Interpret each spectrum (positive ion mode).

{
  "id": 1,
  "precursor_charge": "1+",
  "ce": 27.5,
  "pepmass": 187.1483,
  "ions": [[67.055, 8, "C5H7+"], [79.055, 8, "C6H7+"], [81.071, 10, "C6H9+"], [88.022, 4], [91.055, 24, "C7H7+ loss of C7H12"], [93.071, 10, "C7H9+ loss of C7H10"], [95.086, 7, "C7H11+ loss of C7H8"], [105.070, 25, "C8H9+ loss of C6H10"], [107.086, 7, "C8H11+ loss of C6H8"], [115.054, 5, "C9H7+ loss of C5H12"], [117.070, 23, "C9H9+ loss of C5H10"], [119.086, 18, "C9H11+ loss of C5H8"], [129.070, 6, "C10H9+ loss of C4H10"], [130.078, 5], [131.086, 67, "C10H11+ loss of C4H8"], [133.101, 4, "C10H13+ loss of C4H6"], [143.086, 8, "C11H11+ loss of C3H8"], [144.094, 4], [145.101, 97, "C11H13+ loss of C3H6"], [159.081, 5], [159.117, 24, "C12H15+ loss of C2H4"], [187.148, 100, "C14H19+ precursor"]]
}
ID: Ion formula C14H19+; adduct and structure open. Confidence 0.99.

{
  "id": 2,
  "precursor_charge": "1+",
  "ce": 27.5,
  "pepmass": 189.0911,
  "ions": [[91.055, 4, "C7H7+ loss of C5H6O2"], [95.086, 2], [105.070, 13, "C8H9+ loss of C4H4O2"], [115.055, 2], [117.070, 2], [119.049, 2], [119.086, 9, "C9H11+ loss of C3H2O2"], [128.062, 21, "C10H8+•"], [129.070, 4, "C10H9+ loss of C2H4O2"], [130.078, 2], [131.050, 3, "C9H7O+ loss of C3H6O"], [133.101, 6, "C10H13+ loss of C2O2"], [143.086, 40, "C11H11+ loss of CH2O2"], [145.065, 2], [145.101, 7, "C11H13+ loss of CO2"], [146.073, 4], [147.080, 3], [147.117, 2], [161.096, 16, "C11H13O+ loss of CO"], [171.080, 16, "C12H11O+ loss of H2O"], [174.068, 76, "C11H10O2+•"], [189.091, 100, "C12H13O2+ precursor"]]
}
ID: Ion formula C12H13O2+; adduct and structure open. Confidence 1.00.

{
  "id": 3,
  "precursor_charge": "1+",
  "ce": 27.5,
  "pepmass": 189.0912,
  "ions": [[81.071, 9, "C6H9+"], [85.029, 12, "C4H5O2+"], [91.055, 36, "C7H7+ loss of C5H6O2"], [105.070, 37, "C8H9+ loss of C4H4O2"], [119.050, 11, "C8H7O+ loss of C4H6O"], [119.086, 22, "C9H11+ loss of C3H2O2"], [121.065, 10, "C8H9O+ loss of C4H4O"], [128.062, 26, "C10H8+•"], [129.070, 39, "C10H9+ loss of C2H4O2"], [131.086, 12, "C10H11+ loss of C2H2O2"], [133.029, 13, "C8H5O2+ loss of C4H8"], [133.101, 20, "C10H13+ loss of C2O2"], [143.086, 14, "C11H11+ loss of CH2O2"], [146.073, 18, "C10H10O+•"], [147.081, 11, "C10H11O+ loss of C2H2O"], [147.117, 14], [148.052, 100, "C9H8O2+•"], [157.065, 21, "C11H9O+ loss of CH4O"], [161.060, 33, "C10H9O2+ loss of C2H4"], [161.096, 49, "C11H13O+ loss of CO"], [174.068, 22, "C11H10O2+•"], [189.091, 64, "C12H13O2+ precursor"]]
}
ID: Ion formula C12H13O2+; adduct and structure open. Confidence 1.00.
Chance of each structure for C12H12O2 [M+H]+: 7-methoxy-5-prop-2-enyl-1-benzofuran, C=CCc1cc(OC)c2occc2c1 0.20; 7-methoxy-3-prop-2-enyl-1-benzofuran, C=CCc1coc2c(OC)cccc12 0.03; something else 0.77

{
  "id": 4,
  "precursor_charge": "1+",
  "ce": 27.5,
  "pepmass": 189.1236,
  "ions": [[56.966, 11], [69.034, 3], [70.066, 2], [72.082, 5, "C4H10N+"], [84.081, 9, "C5H10N+"], [86.097, 100, "C5H12N+"], [91.055, 2], [98.976, 14], [105.070, 4], [116.986, 8], [119.019, 2], [119.086, 2], [128.062, 2], [130.086, 3], [132.102, 35, "C6H14NO2+ loss of C2H3NO"], [134.997, 3], [143.086, 3], [143.118, 18, "C7H15N2O+ loss of CH2O2"], [161.060, 2], [161.096, 2], [174.068, 5], [189.126, 5, "C8H17N2O3+ precursor"]]
}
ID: C8H17N2O3+; most likely C8H16N2O3 as [M+H]+. No structure assigned. Likely class: Carboxylic acids and derivatives. Confidence 0.90.

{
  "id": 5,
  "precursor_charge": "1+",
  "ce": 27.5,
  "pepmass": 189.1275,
  "ions": [[91.055, 19, "C7H7+ loss of C6H10O"], [105.070, 41, "C8H9+ loss of C5H8O"], [119.086, 53, "C9H11+ loss of C4H6O"], [128.062, 9, "C10H8+•"], [129.070, 10, "C10H9+ loss of C3H8O"], [131.086, 14, "C10H11+ loss of C3H6O"], [133.101, 18, "C10H13+ loss of C3H4O"], [143.086, 11, "C11H11+ loss of C2H6O"], [145.101, 11, "C11H13+ loss of C2H4O"], [146.073, 7, "C10H10O+•"], [147.081, 28, "C10H11O+ loss of C3H6"], [147.117, 39, "C11H15+ loss of C2H2O"], [156.094, 27, "C12H12+•"], [159.081, 15, "C11H11O+ loss of C2H6"], [160.088, 8, "C11H12O+•"], [161.060, 15], [161.096, 29, "C11H13O+ loss of C2H4"], [161.133, 27, "C12H17+ loss of CO"], [171.117, 35, "C13H15+ loss of H2O"], [174.068, 11], [174.104, 23, "C12H14O+•"], [189.128, 100, "C13H17O+ precursor"]]
}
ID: Ion formula C13H17O+; adduct and structure open. Confidence 1.00.

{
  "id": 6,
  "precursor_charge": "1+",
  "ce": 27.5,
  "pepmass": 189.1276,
  "ions": [[79.055, 5, "C6H7+"], [81.071, 6, "C6H9+"], [91.055, 13, "C7H7+ loss of C6H10O"], [105.070, 29, "C8H9+ loss of C5H8O"], [109.065, 6, "C7H9O+ loss of C6H8"], [117.070, 6, "C9H9+ loss of C4H8O"], [119.086, 37, "C9H11+ loss of C4H6O"], [128.062, 6, "C10H8+•"], [131.086, 14, "C10H11+ loss of C3H6O"], [133.101, 16, "C10H13+ loss of C3H4O"], [143.086, 12, "C11H11+ loss of C2H6O"], [145.101, 13, "C11H13+ loss of C2H4O"], [146.109, 5, "C11H14+•"], [147.081, 13, "C10H11O+ loss of C3H6"], [147.117, 34, "C11H15+ loss of C2H2O"], [156.094, 16, "C12H12+•"], [159.081, 17, "C11H11O+ loss of C2H6"], [161.096, 7, "C11H13O+ loss of C2H4"], [161.133, 9, "C12H17+ loss of CO"], [171.117, 19, "C13H15+ loss of H2O"], [174.104, 22, "C12H14O+•"], [189.128, 100, "C13H17O+ precursor"]]
}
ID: Ion formula C13H17O+; adduct and structure open. Confidence 1.00.

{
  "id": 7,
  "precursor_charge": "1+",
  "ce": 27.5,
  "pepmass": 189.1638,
  "ions": [[67.055, 23, "C5H7+"], [79.055, 24, "C6H7+"], [81.071, 57, "C6H9+"], [91.055, 38, "C7H7+ loss of C7H14"], [93.071, 35, "C7H9+ loss of C7H12"], [95.086, 59, "C7H11+ loss of C7H10"], [105.070, 77, "C8H9+ loss of C6H12"], [107.086, 40, "C8H11+ loss of C6H10"], [109.102, 18, "C8H13+ loss of C6H8"], [119.086, 64, "C9H11+ loss of C5H10"], [128.062, 18], [131.086, 20, "C10H11+ loss of C4H10"], [133.101, 70, "C10H13+ loss of C4H8"], [143.086, 35], [145.101, 18, "C11H13+ loss of C3H8"], [147.117, 37, "C11H15+ loss of C3H6"], [156.094, 14], [161.096, 17], [161.133, 20, "C12H17+ loss of C2H4"], [171.117, 19], [174.068, 19], [189.164, 100, "C14H21+ precursor"]]
}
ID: Ion formula C14H21+; adduct and structure open. Confidence 1.00.

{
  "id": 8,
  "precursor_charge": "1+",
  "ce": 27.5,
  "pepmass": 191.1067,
  "ions": [[79.055, 5, "C6H7+"], [91.055, 8, "C7H7+"], [93.070, 8, "C7H9+ loss of C5H6O2"], [105.070, 11, "C8H9+ loss of C4H6O2"], [107.086, 9, "C8H11+ loss of C4H4O2"], [117.070, 5, "C9H9+ loss of C3H6O2"], [121.065, 37, "C8H9O+ loss of C4H6O"], [121.101, 7, "C9H13+ loss of C3H2O2"], [131.086, 6, "C10H11+ loss of C2H4O2"], [135.081, 14, "C9H11O+ loss of C3H4O"], [137.060, 8, "C8H9O2+ loss of C4H6"], [145.101, 14, "C11H13+ loss of CH2O2"], [149.060, 5, "C9H9O2+ loss of C3H6"], [149.096, 5, "C10H13O+ loss of C2H2O"], [161.060, 5, "C10H9O2+ loss of C2H6"], [162.068, 7, "C10H10O2+•"], [163.075, 14, "C10H11O2+ loss of C2H4"], [163.112, 12, "C11H15O+ loss of CO"], [173.096, 9, "C12H13O+ loss of H2O"], [173.133, 5], [176.083, 13, "C11H12O2+•"], [191.107, 100, "C12H15O2+ precursor"]]
}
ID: Ion formula C12H15O2+; adduct and structure open. Confidence 1.00.

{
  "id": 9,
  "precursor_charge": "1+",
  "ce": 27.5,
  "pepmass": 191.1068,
  "ions": [[55.055, 4, "C4H7+"], [83.013, 6, "C4H3O2+"], [91.055, 5, "C7H7+"], [93.070, 4, "C7H9+ loss of C5H6O2"], [97.029, 5, "C5H5O2+ loss of C7H10"], [105.071, 6, "C8H9+ loss of C4H6O2"], [107.086, 5, "C8H11+ loss of C4H4O2"], [117.070, 4, "C9H9+ loss of C3H6O2"], [121.065, 46, "C8H9O+ loss of C4H6O"], [135.081, 14, "C9H11O+ loss of C3H4O"], [137.060, 10, "C8H9O2+ loss of C4H6"], [145.101, 11, "C11H13+ loss of CH2O2"], [147.044, 3, "C9H7O2+ loss of C3H8"], [149.060, 10, "C9H9O2+ loss of C3H6"], [158.073, 4], [161.060, 6, "C10H9O2+ loss of C2H6"], [162.068, 7, "C10H10O2+•"], [163.076, 17, "C10H11O2+ loss of C2H4"], [163.112, 11, "C11H15O+ loss of CO"], [173.096, 7, "C12H13O+ loss of H2O"], [176.083, 15, "C11H12O2+•"], [191.107, 100, "C12H15O2+ precursor"]]
}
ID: Ion formula C12H15O2+; adduct and structure open. Confidence 1.00.

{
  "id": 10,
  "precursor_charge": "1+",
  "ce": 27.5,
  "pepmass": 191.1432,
  "ions": [[67.055, 28, "C5H7+"], [71.050, 24, "C4H7O+"], [81.071, 18, "C6H9+"], [91.055, 27, "C7H7+"], [93.071, 27, "C7H9+ loss of C6H10O"], [95.086, 20, "C7H11+ loss of C6H8O"], [105.070, 49, "C8H9+ loss of C5H10O"], [107.086, 59, "C8H11+ loss of C5H8O"], [109.065, 22, "C7H9O+ loss of C6H10"], [109.102, 72, "C8H13+ loss of C5H6O"], [121.065, 63, "C8H9O+ loss of C5H10"], [121.101, 51, "C9H13+ loss of C4H6O"], [131.086, 46, "C10H11+ loss of C3H8O"], [133.101, 32, "C10H13+ loss of C3H6O"], [135.081, 68, "C9H11O+ loss of C4H8"], [145.101, 33, "C11H13+ loss of C2H6O"], [147.117, 18, "C11H15+ loss of C2H4O"], [163.076, 24], [163.112, 17, "C11H15O+ loss of C2H4"], [173.133, 45, "C13H17+ loss of H2O"], [176.083, 22], [191.143, 100, "C13H19O+ precursor"]]
}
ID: Ion formula C13H19O+; adduct and structure open. Confidence 1.00.
Chance of each structure for C13H18O [M+H]+: 4-(2,6,6-trimethylcyclohex-2-en-1-ylidene)but-3-en-2-one, CC(=O)C=C=C1C(C)=CCCC1(C)C 0.23; 4-(6,6-dimethyl-2-bicyclo[3.1.1]hept-2-enyl)but-3-en-2-one, CC(=O)C=CC1=CCC2CC1C2(C)C 0.08; something else 0.69

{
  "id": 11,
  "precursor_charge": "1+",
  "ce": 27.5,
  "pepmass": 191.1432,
  "ions": [[69.034, 45, "C4H5O+"], [79.055, 76, "C6H7+"], [81.071, 71, "C6H9+"], [83.050, 19, "C5H7O+"], [91.055, 33, "C7H7+"], [93.071, 35, "C7H9+ loss of C6H10O"], [95.086, 15, "C7H11+ loss of C6H8O"], [105.070, 32, "C8H9+ loss of C5H10O"], [107.050, 48, "C7H7O+ loss of C6H12"], [107.086, 100, "C8H11+ loss of C5H8O"], [119.086, 15, "C9H11+ loss of C4H8O"], [121.065, 35, "C8H9O+ loss of C5H10"], [121.102, 29, "C9H13+ loss of C4H6O"], [131.086, 23, "C10H11+ loss of C3H8O"], [133.101, 81, "C10H13+ loss of C3H6O"], [135.081, 19, "C9H11O+ loss of C4H8"], [137.096, 23, "C9H13O+ loss of C4H6"], [145.101, 18, "C11H13+ loss of C2H6O"], [149.133, 18, "C11H17+ loss of C2H2O"], [163.075, 17], [173.133, 24, "C13H17+ loss of H2O"], [191.143, 87, "C13H19O+ precursor"]]
}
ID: Ion formula C13H19O+; adduct and structure open. Confidence 1.00.

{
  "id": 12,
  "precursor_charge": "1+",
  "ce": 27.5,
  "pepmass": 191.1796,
  "ions": [[55.055, 26, "C4H7+"], [67.055, 28, "C5H7+"], [69.071, 25, "C5H9+"], [79.055, 23, "C6H7+"], [81.071, 73, "C6H9+"], [83.086, 14, "C6H11+"], [91.055, 17, "C7H7+"], [93.071, 55, "C7H9+ loss of C7H14"], [95.086, 100, "C7H11+ loss of C7H12"], [97.102, 13, "C7H13+ loss of C7H10"], [105.070, 15, "C8H9+ loss of C6H14"], [107.086, 56, "C8H11+ loss of C6H12"], [109.102, 50, "C8H13+ loss of C6H10"], [119.049, 12], [121.065, 14], [121.102, 53, "C9H13+ loss of C5H10"], [131.086, 9], [135.081, 19], [135.117, 63, "C10H15+ loss of C4H8"], [145.101, 10], [149.133, 18, "C11H17+ loss of C3H6"], [191.180, 49, "C14H23+ precursor"]]
}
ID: Ion formula C14H23+; adduct and structure open. Confidence 1.00.

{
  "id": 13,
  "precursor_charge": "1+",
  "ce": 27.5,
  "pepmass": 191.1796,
  "ions": [[55.055, 35, "C4H7+"], [67.055, 28, "C5H7+"], [69.071, 32, "C5H9+"], [79.055, 35, "C6H7+"], [81.071, 40, "C6H9+"], [83.086, 23, "C6H11+"], [91.055, 40, "C7H7+"], [93.070, 70, "C7H9+ loss of C7H14"], [95.086, 71, "C7H11+ loss of C7H12"], [105.070, 41, "C8H9+ loss of C6H14"], [107.086, 100, "C8H11+ loss of C6H12"], [109.102, 61, "C8H13+ loss of C6H10"], [117.070, 28], [121.065, 63], [121.101, 87, "C9H13+ loss of C5H10"], [131.086, 28], [135.081, 39], [135.117, 96, "C10H15+ loss of C4H8"], [145.101, 36], [149.133, 25, "C11H17+ loss of C3H6"], [163.075, 27], [191.179, 80, "C14H23+ precursor"]]
}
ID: Ion formula C14H23+; adduct and structure open. Confidence 1.00.

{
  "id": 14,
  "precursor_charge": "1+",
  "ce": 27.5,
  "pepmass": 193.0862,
  "ions": [[67.055, 10, "C5H7+"], [79.055, 19, "C6H7+"], [81.034, 12, "C5H5O+"], [81.071, 10, "C6H9+"], [91.055, 16, "C7H7+"], [93.071, 8, "C7H9+"], [95.050, 10, "C6H7O+ loss of C5H6O2"], [95.086, 7, "C7H11+ loss of C4H2O3"], [103.055, 17, "C8H7+ loss of C3H6O3"], [105.070, 100, "C8H9+ loss of C3H4O3"], [115.055, 22, "C9H7+ loss of C2H6O3"], [118.042, 13, "C8H6O+•"], [119.086, 15, "C9H11+ loss of C2H2O3"], [133.065, 83, "C9H9O+ loss of C2H4O2"], [133.101, 11], [135.081, 10, "C9H11O+ loss of C2H2O2"], [137.060, 9, "C8H9O2+ loss of C3H4O"], [143.060, 9], [147.117, 9], [161.060, 80, "C10H9O2+ loss of CH4O"], [178.063, 9], [193.086, 20, "C11H13O3+ precursor"]]
}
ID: Ion formula C11H13O3+; adduct and structure open. Confidence 1.00.

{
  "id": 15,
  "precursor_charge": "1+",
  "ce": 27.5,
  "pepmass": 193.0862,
  "ions": [[55.055, 2], [67.055, 2], [79.055, 2, "C6H7+"], [81.070, 2], [91.055, 2, "C7H7+"], [95.050, 2], [95.086, 5, "C7H11+ loss of C4H2O3"], [105.070, 4, "C8H9+ loss of C3H4O3"], [111.044, 24, "C6H7O2+ loss of C5H6O"], [119.086, 4, "C9H11+ loss of C2H2O3"], [123.081, 5, "C8H11O+ loss of C3H2O2"], [133.065, 2], [137.060, 10, "C8H9O2+ loss of C3H4O"], [139.039, 55, "C7H7O3+ loss of C4H6"], [147.117, 5], [151.039, 6, "C8H7O3+ loss of C3H6"], [151.076, 38, "C9H11O2+ loss of C2H2O"], [165.091, 4, "C10H13O2+ loss of CO"], [175.075, 3, "C11H11O2+ loss of H2O"], [177.055, 4, "C10H9O3+ loss of CH4"], [178.063, 9, "C10H10O3+•"], [193.086, 100, "C11H13O3+ precursor"]]
}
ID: Ion formula C11H13O3+; adduct and structure open. Confidence 0.99.

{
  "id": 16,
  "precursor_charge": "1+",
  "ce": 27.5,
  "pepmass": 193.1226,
  "ions": [[55.055, 13, "C4H7+"], [67.055, 34, "C5H7+"], [79.055, 38, "C6H7+"], [81.034, 100, "C5H5O+"], [81.071, 25, "C6H9+"], [83.086, 12, "C6H11+"], [91.055, 52, "C7H7+"], [93.071, 25, "C7H9+"], [95.050, 46, "C6H7O+ loss of C6H10O"], [105.070, 52, "C8H9+ loss of C4H8O2"], [107.050, 11, "C7H7O+ loss of C5H10O"], [119.086, 28, "C9H11+ loss of C3H6O2"], [129.070, 15, "C10H9+ loss of C2H8O2"], [131.086, 15, "C10H11+ loss of C2H6O2"], [133.065, 21, "C9H9O+ loss of C3H8O"], [133.101, 47, "C10H13+ loss of C2H4O2"], [147.117, 25, "C11H15+ loss of CH2O2"], [149.097, 11, "C10H13O+ loss of C2H4O"], [157.101, 14, "C12H13+ loss of 2 H2O"], [161.060, 13], [175.112, 23, "C12H15O+ loss of H2O"], [193.123, 26, "C12H17O2+ precursor"]]
}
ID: Ion formula C12H17O2+; adduct and structure open. Confidence 1.00.

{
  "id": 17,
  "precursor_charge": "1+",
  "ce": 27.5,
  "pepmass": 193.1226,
  "ions": [[67.055, 12, "C5H7+"], [79.055, 17, "C6H7+"], [81.071, 32, "C6H9+"], [91.055, 22, "C7H7+"], [93.071, 20, "C7H9+"], [95.050, 9, "C6H7O+ loss of C6H10O"], [95.086, 13, "C7H11+ loss of C5H6O2"], [97.065, 8, "C6H9O+ loss of C6H8O"], [105.070, 50, "C8H9+ loss of C4H8O2"], [107.086, 21, "C8H11+ loss of C4H6O2"], [109.065, 14, "C7H9O+ loss of C5H8O"], [109.102, 8, "C8H13+ loss of C4H4O2"], [119.086, 38, "C9H11+ loss of C3H6O2"], [121.101, 8, "C9H13+ loss of C3H4O2"], [123.081, 12, "C8H11O+ loss of C4H6O"], [133.101, 18, "C10H13+ loss of C2H4O2"], [135.081, 13, "C9H11O+ loss of C3H6O"], [137.060, 8, "C8H9O2+ loss of C4H8"], [147.117, 100, "C11H15+ loss of CH2O2"], [165.128, 24, "C11H17O+ loss of CO"], [175.112, 18, "C12H15O+ loss of H2O"], [193.123, 25, "C12H17O2+ precursor"]]
}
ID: Ion formula C12H17O2+; adduct and structure open. Confidence 1.00.
Chance of each structure for C12H18O3 [M+H-H2O]+: Jasmonic acid, CCC=CCC1C(=O)CCC1CC(=O)O 0.15; something else 0.85

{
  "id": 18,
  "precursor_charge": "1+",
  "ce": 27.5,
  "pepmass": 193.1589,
  "ions": [[55.055, 33, "C4H7+"], [67.055, 44, "C5H7+"], [81.034, 37, "C5H5O+"], [81.071, 51, "C6H9+"], [83.050, 32, "C5H7O+"], [91.055, 34, "C7H7+"], [93.070, 34, "C7H9+"], [95.086, 67, "C7H11+ loss of C6H10O"], [105.070, 87, "C8H9+ loss of C5H12O"], [107.086, 57, "C8H11+ loss of C5H10O"], [109.065, 34, "C7H9O+ loss of C6H12"], [109.102, 79, "C8H13+ loss of C5H8O"], [119.086, 82, "C9H11+ loss of C4H10O"], [121.102, 37, "C9H13+ loss of C4H8O"], [123.081, 47, "C8H11O+ loss of C5H10"], [133.065, 34], [133.101, 66, "C10H13+ loss of C3H8O"], [135.117, 82, "C10H15+ loss of C3H6O"], [137.096, 35, "C9H13O+ loss of C4H8"], [147.117, 43, "C11H15+ loss of C2H6O"], [175.148, 44, "C13H19+ loss of H2O"], [193.159, 100, "C13H21O+ precursor"]]
}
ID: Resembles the [M+H-2H2O]+ spectrum of 12-Hydroxy lauric acid (O=C(O)CCCCCCCCCCCO, m/z 181.1587); the precursor differs by +C. That gives C13H21O+. Treat the relationship as a lead only.

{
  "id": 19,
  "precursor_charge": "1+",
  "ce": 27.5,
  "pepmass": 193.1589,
  "ions": [[69.071, 23, "C5H9+"], [71.050, 15, "C4H7O+"], [81.071, 19, "C6H9+"], [85.066, 12, "C5H9O+"], [91.055, 9, "C7H7+"], [93.071, 24, "C7H9+"], [95.050, 33, "C6H7O+ loss of C7H14"], [95.086, 15, "C7H11+ loss of C6H10O"], [97.102, 9, "C7H13+ loss of C6H8O"], [105.070, 10, "C8H9+ loss of C5H12O"], [107.086, 31, "C8H11+ loss of C5H10O"], [109.065, 100, "C7H9O+ loss of C6H12"], [109.102, 12, "C8H13+ loss of C5H8O"], [119.086, 26, "C9H11+ loss of C4H10O"], [121.102, 8, "C9H13+ loss of C4H8O"], [123.117, 16, "C9H15+ loss of C4H6O"], [133.101, 19, "C10H13+ loss of C3H8O"], [135.117, 32, "C10H15+ loss of C3H6O"], [137.096, 11, "C9H13O+ loss of C4H8"], [149.133, 8, "C11H17+ loss of C2H4O"], [175.148, 35, "C13H19+ loss of H2O"], [193.159, 50, "C13H21O+ precursor"]]
}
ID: Ion formula C13H21O+; adduct and structure open. Confidence 1.00.
Chance of each structure for C13H20O [M+H]+: Ionone, CC(=O)C=CC1C(C)=CCCC1(C)C 0.39; pseudoionone, CC(=O)C=CC=C(C)CCC=C(C)C 0.10; 7-methyl-4-propan-2-yl-1,3,3a,4,5,7a-hexahydroinden-2-one, CC1=CCC(C(C)C)C2CC(=O)CC12 0.04; something else 0.47

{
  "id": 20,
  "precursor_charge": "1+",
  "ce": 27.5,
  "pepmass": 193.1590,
  "ions": [[67.055, 13, "C5H7+"], [79.055, 25, "C6H7+"], [81.071, 24, "C6H9+"], [83.050, 14, "C5H7O+"], [91.055, 31, "C7H7+"], [93.071, 32, "C7H9+"], [95.050, 17, "C6H7O+ loss of C7H14"], [95.086, 21, "C7H11+ loss of C6H10O"], [97.065, 13, "C6H9O+ loss of C7H12"], [105.070, 100, "C8H9+ loss of C5H12O"], [107.086, 29, "C8H11+ loss of C5H10O"], [109.065, 16, "C7H9O+ loss of C6H12"], [119.086, 47, "C9H11+ loss of C4H10O"], [133.065, 36], [133.101, 71, "C10H13+ loss of C3H8O"], [135.081, 22, "C9H11O+ loss of C4H10"], [135.117, 23, "C10H15+ loss of C3H6O"], [147.117, 47, "C11H15+ loss of C2H6O"], [161.060, 30], [175.112, 24], [175.148, 23, "C13H19+ loss of H2O"], [193.159, 24, "C13H21O+ precursor"]]
}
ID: Ion formula C13H21O+; adduct and structure open. Confidence 1.00.

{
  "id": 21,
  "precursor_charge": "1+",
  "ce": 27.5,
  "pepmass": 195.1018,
  "ions": [[55.019, 3], [65.039, 8, "C5H5+"], [68.998, 3], [79.055, 11, "C6H7+"], [91.055, 6, "C7H7+"], [93.034, 9, "C6H5O+"], [95.050, 3], [103.055, 33, "C8H7+ loss of C3H8O3"], [105.070, 28, "C8H9+ loss of C3H6O3"], [107.050, 19, "C7H7O+ loss of C4H8O2"], [111.045, 6, "C6H7O2+ loss of C5H8O"], [120.058, 4], [121.065, 2], [135.081, 70, "C9H11O+ loss of C2H4O2"], [139.039, 69, "C7H7O3+ loss of C4H8"], [153.091, 4], [154.063, 100, "C8H10O3+•"], [163.076, 24, "C10H11O2+ loss of CH4O"], [164.084, 5], [167.070, 23, "C9H11O3+ loss of C2H4"], [180.078, 5], [195.102, 24, "C11H15O3+ precursor"]]
}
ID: C11H15O3+; most likely C11H14O3 as [M+H]+. No structure assigned. Confidence 0.98.
Chance of each structure for C11H14O3 [M+H]+: Methoxyeugenol, C=CCc1cc(OC)c(O)c(OC)c1 0.49; something else 0.51

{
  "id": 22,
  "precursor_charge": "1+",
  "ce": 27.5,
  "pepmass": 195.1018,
  "ions": [[65.039, 9, "C5H5+"], [79.055, 13, "C6H7+"], [91.055, 6, "C7H7+"], [93.034, 10, "C6H5O+"], [93.070, 5, "C7H9+"], [95.050, 3], [103.055, 35, "C8H7+ loss of C3H8O3"], [105.070, 31, "C8H9+ loss of C3H6O3"], [107.050, 20, "C7H7O+ loss of C4H8O2"], [107.086, 4], [111.044, 7, "C6H7O2+ loss of C5H8O"], [120.057, 5], [121.101, 4, "C9H13+ loss of C2H2O3"], [131.049, 3], [135.081, 71, "C9H11O+ loss of C2H4O2"], [139.039, 77, "C7H7O3+ loss of C4H8"], [154.063, 100, "C8H10O3+•"], [163.076, 23, "C10H11O2+ loss of CH4O"], [164.083, 4], [167.071, 22, "C9H11O3+ loss of C2H4"], [180.078, 5], [195.102, 22, "C11H15O3+ precursor"]]
}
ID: C11H15O3+; most likely C11H14O3 as [M+H]+. No structure assigned. Confidence 0.98.
Chance of each structure for C11H14O3 [M+H]+: Methoxyeugenol, C=CCc1cc(OC)c(O)c(OC)c1 0.49; something else 0.51

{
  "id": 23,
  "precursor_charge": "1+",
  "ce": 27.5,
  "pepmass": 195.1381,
  "ions": [[55.055, 19, "C4H7+"], [67.055, 65, "C5H7+"], [69.071, 18, "C5H9+"], [79.055, 48, "C6H7+"], [81.034, 17, "C5H5O+"], [81.071, 100, "C6H9+"], [83.050, 13, "C5H7O+"], [83.086, 11, "C6H11+"], [91.055, 43, "C7H7+"], [93.070, 61, "C7H9+"], [95.086, 34, "C7H11+"], [97.065, 10, "C6H9O+ loss of C6H10O"], [105.070, 15, "C8H9+ loss of C4H10O2"], [107.086, 29, "C8H11+ loss of C4H8O2"], [117.070, 14, "C9H9+ loss of C3H10O2"], [131.086, 14, "C10H11+ loss of C2H8O2"], [133.101, 25, "C10H13+ loss of C2H6O2"], [135.117, 32, "C10H15+ loss of C2H4O2"], [149.133, 19, "C11H17+ loss of CH2O2"], [159.117, 13, "C12H15+ loss of 2 H2O"], [177.128, 11, "C12H17O+ loss of H2O"], [195.139, 19, "C12H19O2+ precursor"]]
}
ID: Ion formula C12H19O2+; adduct and structure open. Confidence 1.00.

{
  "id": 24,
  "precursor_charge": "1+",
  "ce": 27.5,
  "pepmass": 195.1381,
  "ions": [[55.055, 19, "C4H7+"], [67.055, 70, "C5H7+"], [69.071, 16, "C5H9+"], [79.055, 48, "C6H7+"], [81.034, 15, "C5H5O+"], [81.071, 100, "C6H9+"], [83.050, 12, "C5H7O+"], [83.086, 13, "C6H11+"], [91.055, 44, "C7H7+"], [93.070, 61, "C7H9+"], [95.086, 38, "C7H11+"], [97.065, 13, "C6H9O+ loss of C6H10O"], [105.070, 13, "C8H9+ loss of C4H10O2"], [107.086, 29, "C8H11+ loss of C4H8O2"], [117.070, 14, "C9H9+ loss of C3H10O2"], [131.086, 15, "C10H11+ loss of C2H8O2"], [133.101, 28, "C10H13+ loss of C2H6O2"], [135.117, 34, "C10H15+ loss of C2H4O2"], [149.133, 20, "C11H17+ loss of CH2O2"], [159.117, 16, "C12H15+ loss of 2 H2O"], [177.128, 14, "C12H17O+ loss of H2O"], [195.138, 18, "C12H19O2+ precursor"]]
}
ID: Ion formula C12H19O2+; adduct and structure open. Confidence 1.00.

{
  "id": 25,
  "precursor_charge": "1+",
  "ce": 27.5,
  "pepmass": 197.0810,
  "ions": [[70.959, 21], [72.938, 14], [79.055, 8, "C6H7+"], [81.071, 24, "C6H9+"], [91.055, 25, "C7H7+"], [109.065, 27, "C7H9O+ loss of C3H4O3"], [111.985, 22], [119.049, 48, "C8H7O+ loss of C2H6O3"], [123.044, 12, "C7H7O2+ loss of C3H6O2"], [129.995, 8], [132.958, 46], [137.060, 90, "C8H9O2+ loss of C2H4O2"], [141.018, 43, "C6H5O4+ loss of C4H8"], [147.044, 11, "C9H7O2+ loss of CH6O2"], [150.969, 41], [155.974, 29], [156.042, 100, "C7H8O4+•"], [165.055, 86, "C9H9O3+ loss of CH4O"], [169.050, 9, "C8H9O4+ loss of C2H4"], [173.985, 30], [179.071, 9, "C10H11O3+ loss of H2O"], [197.081, 16, "C10H13O4+ precursor"]]
}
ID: Ion formula C10H13O4+; adduct and structure open. Confidence 1.00.
Chance of each structure for C10H12O4 [M+H]+: COC(=O)C1=CC2OC1(C)CCC2=O 0.15; Asperfuran A, COC(=O)c1ccc(C(C)=CCO)o1 0.06; something else 0.79

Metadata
Species named by the depositors: Helianthus annuus
MS platform: Q Exactive
Study: Reference metabolome of Helianthus annuus, several tissues, redundant spectra removed
